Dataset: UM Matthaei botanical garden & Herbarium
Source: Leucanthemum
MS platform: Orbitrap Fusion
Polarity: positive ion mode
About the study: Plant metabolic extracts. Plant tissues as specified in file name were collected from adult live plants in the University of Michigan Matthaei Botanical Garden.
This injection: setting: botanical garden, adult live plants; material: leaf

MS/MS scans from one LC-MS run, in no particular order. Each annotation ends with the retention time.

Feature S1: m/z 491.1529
(130.0498 7) (131.0451 4) (145.0607 4) (177.0327 29) (205.0470 93)[C9H10NaO4+] (266.0758 54)[C11H15NaO6+•] (267.0836 13)[C11H16NaO6+] (401.1175 3) (461.1398 4)[C21H26NaO10+ (CH2O lost)] (491.1520 100)[C22H28NaO11+ precursor]
Result: Ion C22H28NaO11+, likely [M+Na]+ of C22H28O11; structure open. Confidence 0.95. Retention time: 4.1 min.
Structure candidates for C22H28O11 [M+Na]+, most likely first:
  COc1cc(C(=O)C(CO)Oc2c(OC)cc(C(O)C(O)CO)cc2OC)cc(OC)c1O (in silico) (19%)
  something else (81%)

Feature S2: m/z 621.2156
(205.0469 9)[C9H10NaO4+] (232.0703 12)[C11H13NaO4+•] (249.0731 6)[C11H14NaO5+] (381.1150 21)[C16H22NaO9+] (393.1147 3)[C17H22NaO9+] (395.1306 17)[C17H24NaO9+] (411.1268 3)[C17H24NaO10+] (459.1619 27)[C22H28NaO9+] (591.2037 1)[C27H36NaO13+ (CH2O lost)] (621.2144 100)[C28H38NaO14+ precursor]
Result: Ion C28H38NaO14+, likely [M+Na]+ of C28H38O14; structure open. Likely class: Lignan glycosides. Confidence 0.99. Retention time: 4.3 min.
Structure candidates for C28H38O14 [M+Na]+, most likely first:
  COc1cc(C=CCO)cc(OC)c1OC(CO)C(O)c1cc(OC)c(OC2OC(CO)C(O)C(O)C2O)c(OC)c1 (44%)
  COc1cc(C(O)C(COC2OC(CO)C(O)C(O)C2O)Oc2c(OC)cc(CC=CO)cc2OC)cc(OC)c1O (4%)
  COc1cc(OC(CO)C(O)c2cc(OC)c(OC3OC(CO)C(O)C(O)C3O)c(OC)c2)c(OC)cc1C=CCO (4%)
  something else (48%)

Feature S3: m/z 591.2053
(167.0702 15)[C9H11O3+] (168.0735 7) (183.0653 4)[C9H11O4+] (205.0468 6)[C9H10NaO4+] (209.0806 10)[C11H13O4+] (210.0839 7) (381.1156 5)[C16H22NaO9+] (395.1287 3) (429.1520 29)[C21H26NaO8+] (591.2040 100)[C27H36NaO13+ precursor]
Result: Ion C27H36NaO13+, likely [M+Na]+ of C27H36O13; structure open. Confidence 0.99. Retention time: 3.9 min.

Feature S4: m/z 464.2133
(69.0341 3) (85.0289 82)[C4H5O2+] (91.0394 7)[C3H7O3+] (97.0287 17)[C5H5O2+] (105.0701 4)[C8H9+] (109.0286 6)[C6H5O2+] (127.0390 38)[C6H7O3+] (145.0494 100)[C6H9O4+] (163.0599 37)[C6H11O5+] (285.1329 5)[C14H21O6+]
Result: Ion C20H34NO11+, likely [M+NH4]+ of C20H30O11; structure open. Likely class: Organooxygen compounds. Confidence 1.00. Retention time: 3.9 min.
Structure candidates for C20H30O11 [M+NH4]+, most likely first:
  OCC1OC(OCC2OC(OCCc3ccccc3)C(O)C(O)C2O)C(O)C(O)C1O (13%)
  Phenethyl sophoroside, OCC1OC(OC2C(OCCc3ccccc3)OC(CO)C(O)C2O)C(O)C(O)C1O (7%)
  something else (80%)

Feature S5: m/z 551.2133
(105.0700 7)[C8H9+] (133.0646 12)[C9H9O+] (161.0596 100)[C10H9O2+] (191.0700 31)[C11H11O3+] (193.0858 45)[C11H13O3+] (401.2434 4) (515.2476 14) (551.2206 10)
Result: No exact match. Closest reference: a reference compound, COc1ccc(C(OC2OC(CO)C(O)C(O)C2O)C(CO)Oc2ccc(C=CCO)cc2OC)cc1O ([M+H-H2O]+ 521.2017), shifted by +30.0106 (+CH2O). Ion formula C27H35O12+. Treat the relationship as a lead only. Retention time: 4.3 min.

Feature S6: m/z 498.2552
(73.0290 12)[C3H5O2+] (85.0289 10)[C4H5O2+] (93.0703 80)[C7H9+] (95.0859 18)[C7H11+] (97.0288 10)[C5H5O2+] (107.0858 19)[C8H11+] (115.0391 9)[C5H7O3+] (133.0496 11)[C5H9O4+] (135.1168 100)[C10H15+] (145.0494 11)[C6H9O4+]
Result: Ion C21H40NO12+, likely [M+NH4]+ of C21H36O12; structure open. Confidence 0.99. Retention time: 4.3 min.

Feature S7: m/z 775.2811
(167.0700 54)[C9H11O3+] (181.0496 56)[C9H9O4+] (233.0804 27)[C13H13O4+] (235.0960 31)[C13H15O4+] (357.1320 24)[C20H21O6+] (385.1277 100)[C21H21O7+] (387.1395 13)[C28H19O2+] (417.1555 30)[C22H25O8+] (613.2294 25)[C32H37O12+] (775.2832 40)[C38H47O17+ precursor]
Result: Composition C38H47O17+; not identified further. Likely class: Lignan glycosides. Confidence 0.97. Retention time: 4.7 min.

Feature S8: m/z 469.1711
(123.0441 16)[C7H7O2+] (155.0701 34)[C8H11O3+] (167.0702 8)[C9H11O3+] (181.0493 15)[C9H9O4+] (183.0651 100)[C9H11O4+] (195.0653 5)[C10H11O4+] (208.0727 7) (209.0802 5)[C11H13O4+] (225.0755 20)[C11H13O5+] (226.0832 6)
Result: Composition C22H29O11+; not identified further. Confidence 0.98. Retention time: 4.1 min.

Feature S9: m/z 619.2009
(205.0468 10)[C9H10NaO4+] (209.0559 1) (230.0547 4)[C11H11NaO4+•] (249.0731 5)[C11H14NaO5+] (255.0605 2) (311.0523 11)[C15H12NaO6+] (381.1150 16)[C16H22NaO9+] (395.1308 14)[C17H24NaO9+] (457.1465 32)[C22H26NaO9+] (619.1991 100)[C28H36NaO14+ precursor]
Result: Ion C28H36NaO14+, likely [M+Na]+ of C28H36O14; structure open. Likely class: Lignan glycosides. Confidence 0.98. Retention time: 4.6 min.
Structure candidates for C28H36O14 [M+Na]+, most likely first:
  COc1cc(C=CC=O)cc(OC)c1OC(CO)C(O)c1cc(OC)c(OC2OC(CO)C(O)C(O)C2O)c(OC)c1 (in silico) (11%)
  something else (89%)

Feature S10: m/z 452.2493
(71.0498 28)[C4H7O+] (113.0599 9)[C6H9O2+] (123.0805 66)[C8H11O+] (125.0961 10)[C8H13O+] (149.0960 61)[C10H13O+] (167.1065 15)[C10H15O2+] (191.1430 12)[C13H19O+] (201.1269 9)[C14H17O+] (219.1377 74)[C14H19O2+] (237.1482 100)[C14H21O3+]
Result: Ion C20H38NO10+, likely [M+NH4]+ of C20H34O10; structure open. Confidence 0.99. Retention time: 4.2 min.

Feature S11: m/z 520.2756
(119.0857 80)[C9H11+] (125.0598 75)[C7H9O2+] (145.1011 74)[C11H13+] (159.1167 59)[C12H15+] (169.1010 100)[C13H13+] (183.1169 68)[C14H15+] (187.1115 77)[C13H15O+] (201.1273 74)[C14H17O+] (229.1220 83)[C15H17O2+] (247.1325 62)[C15H19O3+]
Result: Ion C24H42NO11+, likely [M+NH4]+ of C24H38O11; structure open. Confidence 0.93. Retention time: 4.6 min.

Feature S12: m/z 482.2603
(73.0290 17)[C3H5O2+] (85.0290 18)[C4H5O2+] (93.0703 53)[C7H9+] (97.0286 14)[C5H5O2+] (107.0858 40)[C8H11+] (115.0392 21)[C5H7O3+] (133.0496 18)[C5H9O4+] (135.1166 100)[C10H15+] (145.0491 22)[C6H9O4+] (153.1268 11)[C10H17O+]
Result: Ion C21H40NO11+, likely [M+NH4]+ of C21H36O11; structure open. Likely class: Prenol lipids. Confidence 0.97. Retention time: 4.1 min.

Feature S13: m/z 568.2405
(161.0594 10)[C10H9O2+] (167.0702 33)[C9H11O3+] (175.0751 7)[C11H11O2+] (187.0752 24)[C12H11O2+] (277.0847 4) (281.1168 15)[C18H17O3+] (309.1117 43)[C19H17O4+] (321.1097 5) (341.1380 100)[C20H21O5+] (353.1373 7)
Result: Ion C27H38NO12+, likely [M+NH4]+ of C27H34O12; structure open. Likely class: 2-arylbenzofuran flavonoids. Confidence 0.98. Retention time: 4.5 min.
Structure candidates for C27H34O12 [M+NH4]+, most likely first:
  COc1cc(C2Oc3c(OC)cc(C=CCOC4OC(CO)C(O)C(O)C4O)cc3C2CO)cc(OC)c1O (in silico) (13%)
  Scorzonoside, COc1cc(C2Oc3c(OC)cc(C=CCO)cc3C2CO)cc(OC)c1OC1OC(CO)C(O)C(O)C1O (7%)
  something else (80%)

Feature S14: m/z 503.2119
(137.0596 20)[C8H9O2+] (141.0522 17)[C5H10NaO3+] (169.0469 24)[C6H10NaO4+] (171.0261 32)[C5H8NaO5+] (289.0890 12)[C10H18NaO8+] (311.1273 11) (317.0842 12)[C11H18NaO9+] (335.0946 15)[C11H20NaO10+] (485.1972 12) (503.2082 100)[C21H36NaO12+ precursor]
Result: Ion C21H36NaO12+, likely [M+Na]+ of C21H36O12; structure open. Confidence 0.92. Retention time: 4.5 min.

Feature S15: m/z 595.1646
(325.0699 63)[C18H13O6+] (337.0702 33)[C19H13O6+] (355.0805 36)[C19H15O7+] (379.0807 73) (409.0910 59) (421.0912 39) (427.1021 52)[C22H19O9+] (439.1020 50) (457.1124 100)[C23H21O10+] (481.1123 35)[C25H21O10+]
Result: Neutral formula C27H30O15 ([M+H]+); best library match Vicenin 2, SMILES O=c1cc(-c2ccc(O)cc2)oc2c(C3OC(CO)C(O)C(O)C3O)c(O)c(C3OC(CO)C(O)C(O)C3O)c(O)c12. Belongs to Flavonoids. Retention time: 3.8 min.

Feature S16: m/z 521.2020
(103.0545 4) (131.0491 100)[C9H7O+] (137.0596 4) (161.0595 18)[C10H9O2+] (163.0752 51)[C10H11O2+]
Result: Composition C26H33O11+; not identified further. Confidence 1.00. Retention time: 3.8 min.

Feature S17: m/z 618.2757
(140.0680 17) (149.0593 7)[C9H9O2+] (161.0594 12)[C10H9O2+] (167.0704 8)[C9H11O3+] (177.0545 12)[C10H9O3+] (181.0862 9)[C10H13O3+] (193.0861 23)[C11H13O3+] (209.0806 76)[C11H13O4+] (210.0828 10) (211.0964 100)[C11H15O4+]
Result: Ion C28H44NO14+, likely [M+NH4]+ of C28H40O14; structure open. Likely class: Lignan glycosides. Confidence 0.97. Retention time: 4.3 min.
Structure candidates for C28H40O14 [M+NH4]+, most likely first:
  COc1cc(C(OC2OC(CO)C(O)C(O)C2O)C(CO)Oc2c(OC)cc(CCCO)cc2OC)cc(OC)c1O (in silico) (6%)
  COc1cc(CCCO)cc(OC)c1OC(CO)C(O)c1cc(OC)c(OC2OC(CO)C(O)C(O)C2O)c(OC)c1 (in silico) (4%)
  COc1cc(C(O)C(COC2OC(CO)C(O)C(O)C2O)Oc2c(OC)cc(CCCO)cc2OC)cc(OC)c1O (in silico) (3%)
  something else (87%)

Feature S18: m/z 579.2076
(167.0701 96)[C9H11O3+] (173.0595 11)[C11H9O2+] (181.0493 29)[C9H9O4+] (205.0857 7)[C12H13O3+] (233.0802 27)[C13H13O4+] (235.0956 15)[C13H15O4+] (334.7630 3) (387.1434 59)[C21H23O7+] (417.1541 39)[C22H25O8+] (579.2063 100)[C28H35O13+ precursor]
Result: Composition C28H35O13+; not identified further. Likely class: Lignan glycosides. Confidence 1.00. Retention time: 4.3 min.
Structure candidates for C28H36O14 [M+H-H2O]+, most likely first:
  COc1cc(C2OCC3(OC4OC(CO)C(O)C(O)C4O)C(c4cc(OC)c(O)c(OC)c4)OCC23)cc(OC)c1O (15%)
  something else (85%)

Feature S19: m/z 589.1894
(175.0360 2)[C8H8NaO3+] (219.0627 4)[C10H12NaO4+] (230.0552 3)[C11H11NaO4+•] (351.1045 12)[C15H20NaO8+] (363.1049 1)[C16H20NaO8+] (365.1204 9)[C16H22NaO8+] (381.1156 1)[C16H22NaO9+] (395.1303 1)[C17H24NaO9+] (427.1360 14)[C21H24NaO8+] (589.1887 100)[C27H34NaO13+ precursor]
Result: Ion C27H34NaO13+, likely [M+Na]+ of C27H34O13; structure open. Likely class: Lignan glycosides. Confidence 0.99. Retention time: 4.6 min.
